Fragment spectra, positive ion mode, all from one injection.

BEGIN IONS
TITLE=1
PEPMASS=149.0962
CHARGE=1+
149.096 999 precursor
134.073 7
133.076 10
133.065 22 C9H9O+ loss of CH4
131.086 20 C10H11+ loss of H2O
123.081 17 C8H11O+ loss of C2H2
121.101 68 C9H13+ loss of CO
121.065 72 C8H9O+ loss of C2H4
121.040 11
121.029 81
119.086 31 C9H11+ loss of CH2O
109.065 9 C7H9O+ loss of C3H4
107.086 70 C8H11+ loss of C2H2O
107.049 23 C7H7O+ loss of C3H6
106.078 11
105.070 97 C8H9+ loss of C2H4O
105.034 46 C7H5O+ loss of C3H8
103.054 6 C8H7+ loss of C2H6O
95.086 7 C7H11+ loss of C3H2O
93.070 110 C7H9+ loss of C3H4O
93.034 8 C6H5O+ loss of C4H8
91.054 20 C7H7+ loss of C3H6O
81.070 32 C6H9+ loss of C4H4O
79.054 34 C6H7+ loss of C4H6O
69.070 9 C5H9+ loss of C5H4O
67.054 6 C5H7+ loss of C5H6O
65.039 15 C5H5+ loss of C5H8O
55.018 8 C3H3O+ loss of C7H10
END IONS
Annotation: Ion formula C10H13O+; adduct and structure open. Confidence 1.00. Observed at 18.1 min.

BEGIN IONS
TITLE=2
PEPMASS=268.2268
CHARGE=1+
251.201 999 C16H27O2+ loss of NH3
233.190 317 C16H25O+ loss of H2O + NH3
223.206 163 C15H27O+ loss of CH3NO
215.180 329 C16H23+ loss of 2 H2O + NH3
205.195 202 C15H25+ loss of CH5NO2
149.133 263 C11H17+
147.117 419 C11H15+
136.062 312
135.117 379 C10H15+
133.101 241 C10H13+
123.117 390 C9H15+
121.101 349 C9H13+
111.081 172 C7H11O+
109.101 718 C8H13+
107.086 199 C8H11+
99.081 287 C6H11O+
97.101 190 C7H13+
97.065 208 C6H9O+
95.086 995 C7H11+
93.070 170 C7H9+
85.065 208 C5H9O+
83.086 248 C6H11+
81.070 627 C6H9+
71.086 180 C5H11+
71.049 400 C4H7O+
69.070 218 C5H9+
67.054 342 C5H7+
57.070 170 C4H9+
END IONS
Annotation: Ion formula C16H30NO2+; adduct and structure open. Confidence 0.97. Observed at 18.1 min.

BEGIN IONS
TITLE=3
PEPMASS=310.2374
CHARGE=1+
310.237 213 precursor
293.211 999 C18H29O3+ loss of NH3
292.227 111 C18H30NO2+ loss of H2O
275.201 390 C18H27O2+ loss of H2O + NH3
265.216 82 C17H29O2+ loss of CH3NO
247.206 266 C17H27O+ loss of CH5NO2
229.195 43 C17H25+ loss of CH7NO3
195.138 59 C12H19O2+
181.122 73 C11H17O2+
177.127 53 C12H17O+
167.107 45 C10H15O2+
163.112 52 C11H15O+
151.112 69 C10H15O+
149.096 86 C10H13O+
139.112 45 C9H15O+
133.101 52 C10H13+
127.112 169 C8H15O+
121.101 75 C9H13+
109.101 138 C8H13+
107.086 58 C8H11+
99.081 113 C6H11O+
95.086 81 C7H11+
93.070 52 C7H9+
81.070 61 C6H9+
71.086 84 C5H11+
69.070 41 C5H9+
67.054 45 C5H7+
57.070 127 C4H9+
END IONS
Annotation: Ion formula C18H32NO3+; adduct and structure open. Confidence 1.00. Observed at 18.1 min.

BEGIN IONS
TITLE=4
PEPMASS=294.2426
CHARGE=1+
277.216 627 C18H29O2+ loss of NH3
259.206 118 C18H27O+ loss of H2O + NH3
249.221 78 C17H29O+ loss of CH3NO
231.211 137 C17H27+ loss of CH5NO2
179.143 999 C12H19O+
167.143 102 C11H19O+
165.128 205 C11H17O+
161.133 94 C12H17+
156.102 94 C8H14NO2+
151.112 179 C10H15O+
149.133 85 C11H17+
147.117 144 C11H15+
139.076 111 C8H11O2+
137.060 86 C8H9O2+
133.101 216 C10H13+
127.112 266 C8H15O+
121.101 98 C9H13+
119.086 82 C9H11+
109.101 154 C8H13+
107.086 108 C8H11+
95.086 130 C7H11+
95.049 121 C6H7O+
93.070 128 C7H9+
83.086 172 C6H11+
81.070 146 C6H9+
69.070 104 C5H9+
67.054 120 C5H7+
57.070 413 C4H9+
END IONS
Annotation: Ion formula C18H32NO2+; adduct and structure open. Confidence 1.00. Observed at 18.1 min.

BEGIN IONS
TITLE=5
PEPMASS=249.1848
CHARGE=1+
249.185 999 precursor
231.175 634 C16H23O+ loss of H2O
221.190 128 C15H25O+ loss of CO
213.164 101 C16H21+ loss of 2 H2O
203.179 128 C15H23+ loss of CH2O2
191.143 121 C13H19O+ loss of C3H6O
189.164 229 C14H21+ loss of C2H4O2
189.128 128 C13H17O+ loss of C3H8O
175.148 187 C13H19+ loss of C3H6O2
165.128 138 C11H17O+ loss of C5H8O
161.096 194 C11H13O+ loss of C5H12O
151.112 136 C10H15O+ loss of C6H10O
147.117 186 C11H15+
137.096 183 C9H13O+
135.117 129 C10H15+
133.101 191 C10H13+
123.117 106 C9H15+
123.081 95 C8H11O+
121.101 165 C9H13+
119.086 157 C9H11+
109.101 164 C8H13+
109.065 129 C7H9O+
107.086 201 C8H11+
105.070 109 C8H9+
95.086 193 C7H11+
81.070 179 C6H9+
69.070 99 C5H9+
57.070 151 C4H9+
END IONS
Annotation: Ion formula C16H25O2+; adduct and structure open. Confidence 1.00. Observed at 18.2 min.

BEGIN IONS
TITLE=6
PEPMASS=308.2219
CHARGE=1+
308.221 999 precursor
291.233 29
291.195 372 C18H27O3+ loss of NH3
290.211 143 C18H28NO2+ loss of H2O
273.185 87 C18H25O2+ loss of H2O + NH3
263.201 126 C17H27O2+ loss of CH3NO
245.190 64 C17H25O+ loss of CH5NO2
193.123 53 C12H17O2+
191.107 40 C12H15O2+
179.107 27 C11H15O2+
165.091 237 C10H13O2+
154.123 33 C9H16NO+
152.068 94
149.096 36 C10H13O+
147.081 32 C10H11O+
137.096 65 C9H13O+
127.112 51 C8H15O+
123.081 28 C8H11O+
121.101 28 C9H13+
119.086 31 C9H11+
111.080 34 C7H11O+
109.101 34 C8H13+
99.081 31 C6H11O+
95.086 39 C7H11+
95.049 29 C6H7O+
93.070 34 C7H9+
81.070 30 C6H9+
57.070 81 C4H9+
END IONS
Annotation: Ion formula C18H30NO3+; adduct and structure open. Confidence 0.96. Observed at 18.2 min.

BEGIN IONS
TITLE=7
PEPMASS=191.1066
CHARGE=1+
191.107 999 precursor
173.133 29
173.096 106 C12H13O+ loss of H2O
163.112 620 C11H15O+ loss of CO
149.132 28
149.096 280 C10H13O+ loss of C2H2O
147.117 34 C11H15+ loss of CO2
145.101 249 C11H13+ loss of CH2O2
135.117 392 C10H15+ loss of C2O2
135.081 174 C9H11O+ loss of C3H4O
131.086 50 C10H11+ loss of C2H4O2
121.101 114 C9H13+ loss of C3H2O2
121.065 52 C8H9O+ loss of C4H6O
119.086 49 C9H11+ loss of C3H4O2
117.070 47 C9H9+ loss of C3H6O2
107.086 145 C8H11+ loss of C4H4O2
105.070 44 C8H9+ loss of C4H6O2
95.086 29 C7H11+ loss of C5H4O2
93.070 65 C7H9+ loss of C5H6O2
69.034 91 C4H5O+
END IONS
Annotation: Ion formula C12H15O2+; adduct and structure open. Confidence 1.00. Observed at 18.2 min.

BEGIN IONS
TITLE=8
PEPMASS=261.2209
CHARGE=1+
261.221 999 precursor
243.211 323 C18H27+ loss of H2O
233.190 67 C16H25O+ loss of C2H4
187.148 67 C14H19+ loss of C4H10O
177.164 87 C13H21+ loss of C5H8O
173.133 104 C13H17+ loss of C5H12O
163.148 133 C12H19+ loss of C6H10O
163.112 82 C11H15O+ loss of C7H14
161.133 100 C12H17+
159.117 106 C12H15+
149.133 144 C11H17+
149.096 142 C10H13O+
147.117 107 C11H15+
145.101 113 C11H13+
135.117 204 C10H15+
133.101 124 C10H13+
131.086 89 C10H11+
121.101 283 C9H13+
119.086 82 C9H11+
109.101 102 C8H13+
107.086 191 C8H11+
95.086 180 C7H11+
93.070 214 C7H9+
81.070 152 C6H9+
79.054 109 C6H7+
69.070 82 C5H9+
67.054 127 C5H7+
57.070 89 C4H9+
END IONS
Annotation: Ion formula C18H29O+; adduct and structure open. Confidence 1.00. Observed at 18.2 min.

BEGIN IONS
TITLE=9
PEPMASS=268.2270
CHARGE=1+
251.201 285 C16H27O2+ loss of NH3
233.190 89 C16H25O+ loss of H2O + NH3
215.180 52 C16H23+ loss of 2 H2O + NH3
205.195 41 C15H25+ loss of CH5NO2
167.143 45 C11H19O+
153.128 196 C10H17O+
141.091 272 C8H13O2+
137.096 84 C9H13O+
135.117 247 C10H15+
127.112 66 C8H15O+
123.117 46 C9H15+
121.101 44 C9H13+
119.086 132 C9H11+
109.101 112 C8H13+
107.086 52 C8H11+
99.081 999 C6H11O+
95.086 189 C7H11+
93.070 46 C7H9+
81.070 149 C6H9+
71.086 597 C5H11+
67.054 87 C5H7+
END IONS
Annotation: Ion formula C16H30NO2+; adduct and structure open. Confidence 0.96. Observed at 18.3 min.

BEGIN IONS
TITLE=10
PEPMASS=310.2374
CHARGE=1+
310.235 338 precursor
293.211 999 C18H29O3+ loss of NH3
275.200 799 C18H27O2+ loss of H2O + NH3
265.216 144 C17H29O2+ loss of CH3NO
257.190 108 C18H25O+ loss of 2 H2O + NH3
247.206 679 C17H27O+ loss of CH5NO2
223.133 250 C13H19O3+ loss of C5H13N
181.122 145 C11H17O2+
169.122 125 C10H17O2+
165.128 304 C11H17O+
163.112 487 C11H15O+
149.096 207 C10H13O+
147.080 106 C10H11O+
145.101 149 C11H13+
135.117 137 C10H15+
133.101 202 C10H13+
121.101 157 C9H13+
119.086 105 C9H11+
113.096 626 C7H13O+
109.101 182 C8H13+
107.086 200 C8H11+
95.086 184 C7H11+
95.049 181 C6H7O+
93.070 123 C7H9+
85.101 509 C6H13+
83.086 119 C6H11+
81.070 176 C6H9+
57.070 139 C4H9+
END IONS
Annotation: Ion formula C18H32NO3+; adduct and structure open. Confidence 0.99. Observed at 18.3 min.

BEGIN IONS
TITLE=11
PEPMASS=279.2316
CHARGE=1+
279.232 699 precursor
261.221 282 C18H29O+ loss of H2O
251.070 158
243.211 144 C18H27+ loss of 2 H2O
233.060 167
223.075 875
195.081 361
167.086 211
149.133 182 C11H17+
137.133 195 C10H17+
137.096 177 C9H13O+
135.117 429 C10H15+
133.101 147 C10H13+
127.112 507 C8H15O+
123.117 347 C9H15+
121.101 346 C9H13+
119.086 151 C9H11+
113.096 144 C7H13O+
109.101 754 C8H13+
107.086 250 C8H11+
95.086 936 C7H11+
93.070 212 C7H9+
83.086 192 C6H11+
81.070 999 C6H9+
71.086 187 C5H11+
69.070 222 C5H9+
67.054 593 C5H7+
57.070 778 C4H9+
END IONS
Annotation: Ion formula C18H31O2+; adduct and structure open. Confidence 1.00. Observed at 18.3 min.

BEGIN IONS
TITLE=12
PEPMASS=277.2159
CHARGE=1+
277.216 876 precursor
259.206 170 C18H27O+ loss of H2O
250.180 158
217.123 121
179.143 999 C12H19O+ loss of C6H10O
165.128 530 C11H17O+
161.133 130 C12H17+
151.112 167 C10H15O+
147.117 124 C11H15+
137.096 107 C9H13O+
135.117 169 C10H15+
133.101 172 C10H13+
131.086 121 C10H11+
127.112 139 C8H15O+
121.101 210 C9H13+
119.086 196 C9H11+
109.101 264 C8H13+
107.086 177 C8H11+
95.086 284 C7H11+
95.049 505 C6H7O+
93.070 223 C7H9+
91.054 113 C7H7+
83.086 142 C6H11+
81.070 257 C6H9+
79.054 122 C6H7+
69.070 130 C5H9+
67.054 210 C5H7+
57.070 346 C4H9+
END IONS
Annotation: Ion formula C18H29O2+; adduct and structure open. Confidence 1.00. Observed at 18.3 min.

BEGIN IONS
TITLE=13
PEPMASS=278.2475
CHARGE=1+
278.247 345 precursor
261.221 999 C18H29O+ loss of NH3
243.211 675 C18H27+ loss of H2O + NH3
233.226 186 C17H29+ loss of CH3NO
219.211 223 C16H27+ loss of C2H5NO
180.147 212
179.143 168 C12H19O+ loss of C6H13N
177.164 344 C13H21+
173.133 195
165.127 258 C11H17O+
163.148 370 C12H19+
161.133 173 C12H17+
159.117 181
149.133 307 C11H17+
149.096 228 C10H13O+
145.101 218 C11H13+
137.133 187 C10H17+
135.117 360 C10H15+
131.086 175 C10H11+
123.117 320 C9H15+
121.101 431 C9H13+
109.101 488 C8H13+
107.086 332 C8H11+
95.086 786 C7H11+
93.070 288 C7H9+
81.070 705 C6H9+
67.054 362 C5H7+
57.070 196 C4H9+
END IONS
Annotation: Ion formula C18H32NO+; adduct and structure open. Confidence 0.96. Observed at 18.3 min.

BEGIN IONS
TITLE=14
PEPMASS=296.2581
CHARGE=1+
279.232 819 C18H31O2+ loss of NH3
261.221 434 C18H29O+ loss of H2O + NH3
243.211 235 C18H27+ loss of 2 H2O + NH3
233.227 396 C17H29+ loss of CH5NO2
169.122 187 C10H17O2+
153.128 263 C10H17O+
149.133 326 C11H17+
147.117 183 C11H15+
141.127 263 C9H17O+
137.133 221 C10H17+
135.117 768 C10H15+
133.101 178 C10H13+
127.112 875 C8H15O+
123.117 406 C9H15+
121.101 695 C9H13+
119.086 179 C9H11+
113.096 258 C7H13O+
109.101 750 C8H13+
107.086 334 C8H11+
97.101 195 C7H13+
95.086 999 C7H11+
93.070 304 C7H9+
83.086 341 C6H11+
81.070 963 C6H9+
71.086 280 C5H11+
69.070 343 C5H9+
67.054 611 C5H7+
57.070 941 C4H9+
END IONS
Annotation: Ion formula C18H34NO2+; adduct and structure open. Confidence 1.00. Observed at 18.3 min.

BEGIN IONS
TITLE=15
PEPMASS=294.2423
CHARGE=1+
277.216 999 C18H29O2+ loss of NH3
276.204 168
259.206 122 C18H27O+ loss of H2O + NH3
249.221 116 C17H29O+ loss of CH3NO
248.209 174
193.159 159 C13H21O+
179.143 788 C12H19O+
165.128 351 C11H17O+
151.112 166 C10H15O+
137.096 150 C9H13O+
135.117 123 C10H15+
133.101 170 C10H13+
127.112 196 C8H15O+
121.101 144 C9H13+
119.086 115 C9H11+
113.096 168 C7H13O+
109.101 171 C8H13+
107.086 134 C8H11+
95.086 200 C7H11+
95.049 205 C6H7O+
93.070 123 C7H9+
85.101 129 C6H13+
83.086 137 C6H11+
81.070 189 C6H9+
71.086 139 C5H11+
69.070 122 C5H9+
67.054 157 C5H7+
57.070 346 C4H9+
END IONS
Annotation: Ion formula C18H32NO2+; adduct and structure open. Confidence 1.00. Observed at 18.3 min.

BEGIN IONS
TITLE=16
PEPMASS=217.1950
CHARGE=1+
217.195 999 precursor
199.148 30
189.164 39 C14H21+ loss of C2H4
175.148 98 C13H19+ loss of C3H6
171.117 27
161.133 193 C12H17+ loss of C4H8
155.070 87
149.133 36 C11H17+ loss of C5H8
147.117 220 C11H15+ loss of C5H10
135.117 143 C10H15+ loss of C6H10
133.101 245 C10H13+ loss of C6H12
123.117 44 C9H15+ loss of C7H10
121.101 142 C9H13+ loss of C7H12
119.086 149 C9H11+ loss of C7H14
111.044 24
109.101 75 C8H13+
107.086 56 C8H11+
105.070 69 C8H9+
97.101 25 C7H13+
95.086 95 C7H11+
93.070 60 C7H9+
91.054 55 C7H7+
83.086 29 C6H11+
81.070 76 C6H9+
79.054 24 C6H7+
69.070 27 C5H9+
67.054 37 C5H7+
57.070 26 C4H9+
END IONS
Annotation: Ion formula C16H25+; adduct and structure open. Confidence 1.00. Observed at 18.4 min.

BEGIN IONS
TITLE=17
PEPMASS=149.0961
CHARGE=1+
149.096 999 precursor
131.086 96 C10H11+ loss of H2O
123.081 23 C8H11O+ loss of C2H2
121.101 192 C9H13+ loss of CO
121.065 119 C8H9O+ loss of C2H4
121.040 14
121.029 76
119.086 14 C9H11+ loss of CH2O
107.086 151 C8H11+ loss of C2H2O
107.049 33 C7H7O+ loss of C3H6
106.078 14
105.070 99 C8H9+ loss of C2H4O
105.034 145 C7H5O+ loss of C3H8
95.086 19 C7H11+ loss of C3H2O
95.049 20 C6H7O+ loss of C4H6
93.070 336 C7H9+ loss of C3H4O
91.054 82 C7H7+ loss of C3H6O
89.076 14
81.070 67 C6H9+ loss of C4H4O
79.054 75 C6H7+ loss of C4H6O
69.070 22 C5H9+ loss of C5H4O
67.054 14 C5H7+ loss of C5H6O
65.039 16 C5H5+ loss of C5H8O
55.054 19 C4H7+ loss of C6H6O
55.018 19 C3H3O+ loss of C7H10
END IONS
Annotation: Ion formula C10H13O+; adduct and structure open. Confidence 1.00. Observed at 18.4 min.

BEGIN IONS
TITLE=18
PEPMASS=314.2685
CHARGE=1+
279.233 999 C18H31O2+ loss of H2O + NH3
261.222 397 C18H29O+ loss of 2 H2O + NH3
243.211 183 C18H27+ loss of H9NO3
178.946 428
173.118 268 C9H17O3+
172.134 283 C9H18NO2+
167.144 171 C11H19O+
155.107 178 C9H15O2+
153.128 194 C10H17O+
149.133 237 C11H17+
147.117 186 C11H15+
137.132 185 C10H17+
135.117 634 C10H15+
127.112 619 C8H15O+
123.117 378 C9H15+
121.102 264 C9H13+
119.086 183 C9H11+
113.096 189 C7H13O+
109.101 596 C8H13+
107.086 241 C8H11+
95.086 800 C7H11+
93.070 210 C7H9+
83.086 220 C6H11+
81.070 817 C6H9+
71.086 171 C5H11+
69.070 267 C5H9+
67.054 381 C5H7+
57.070 669 C4H9+
END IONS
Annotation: Ion formula C18H36NO3+; adduct and structure open. Confidence 1.00. Observed at 18.4 min.

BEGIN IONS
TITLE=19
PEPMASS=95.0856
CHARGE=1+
95.086 999 precursor
93.070 108
67.054 690 C5H7+ loss of C2H4
65.039 43 C5H5+ loss of C2H6
55.054 187 C4H7+ loss of C3H4
END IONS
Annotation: Ion formula C7H11+; adduct and structure open. Confidence 1.00. Observed at 18.4 min.

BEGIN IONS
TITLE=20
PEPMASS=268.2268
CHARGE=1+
251.201 420 C16H27O2+ loss of NH3
233.190 210 C16H25O+ loss of H2O + NH3
223.206 111 C15H27O+ loss of CH3NO
215.179 125 C16H23+ loss of 2 H2O + NH3
205.195 174 C15H25+ loss of CH5NO2
155.107 100 C9H15O2+
153.127 83 C10H17O+
149.133 111 C11H17+
149.096 70
135.117 200 C10H15+
135.080 81 C9H11O+
125.096 999 C8H13O+
123.117 176 C9H15+
121.101 319 C9H13+
113.096 381 C7H13O+
109.101 306 C8H13+
107.086 178 C8H11+
97.101 216 C7H13+
95.086 273 C7H11+
93.070 137 C7H9+
85.101 213 C6H13+
83.086 73 C6H11+
81.070 256 C6H9+
69.070 86 C5H9+
67.054 191 C5H7+
57.070 77 C4H9+
55.054 89 C4H7+
55.018 92 C3H3O+
END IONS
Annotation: Ion formula C16H30NO2+; adduct and structure open. Confidence 0.99. Observed at 18.5 min.

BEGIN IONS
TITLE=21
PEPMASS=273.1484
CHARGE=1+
273.148 239 precursor
255.138 43 C17H19O2+ loss of H2O
227.143 80 C16H19O+ loss of CH2O2
223.112 126 C16H15O+ loss of CH6O2
213.127 106 C15H17O+ loss of C2H4O2
197.133 153 C15H17+ loss of C2H4O3
195.117 999 C15H15+ loss of C2H6O3
END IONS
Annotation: Ion formula C17H21O3+; adduct and structure open. Confidence 1.00. Observed at 18.5 min.

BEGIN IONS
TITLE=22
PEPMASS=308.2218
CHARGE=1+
293.211 999
275.200 718
265.216 110 C17H29O2+ loss of HNCO
251.201 125 C16H27O2+ loss of C2H3NO
247.206 842 C17H27O+ loss of CH3NO2
229.195 105 C17H25+ loss of CH5NO3
195.138 86 C12H19O2+
179.143 174 C12H19O+
177.128 78 C12H17O+
163.112 151 C11H15O+
149.096 380 C10H13O+
147.117 114 C11H15+
141.127 113 C9H17O+
139.076 88 C8H11O2+
135.117 84 C10H15+
135.081 82 C9H11O+
131.086 82 C10H11+
127.112 350 C8H15O+
125.096 130 C8H13O+
121.101 138 C9H13+
109.101 185 C8H13+
107.086 126 C8H11+
95.086 256 C7H11+
93.070 106 C7H9+
83.086 88 C6H11+
81.070 184 C6H9+
71.086 99 C5H11+
57.070 402 C4H9+
END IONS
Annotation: Formula C18H29NO3 ([M+H]+), rings plus double bonds: 5. No structure assigned. Observed at 18.5 min.

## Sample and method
Instrument: Q Exactive HF
Preparation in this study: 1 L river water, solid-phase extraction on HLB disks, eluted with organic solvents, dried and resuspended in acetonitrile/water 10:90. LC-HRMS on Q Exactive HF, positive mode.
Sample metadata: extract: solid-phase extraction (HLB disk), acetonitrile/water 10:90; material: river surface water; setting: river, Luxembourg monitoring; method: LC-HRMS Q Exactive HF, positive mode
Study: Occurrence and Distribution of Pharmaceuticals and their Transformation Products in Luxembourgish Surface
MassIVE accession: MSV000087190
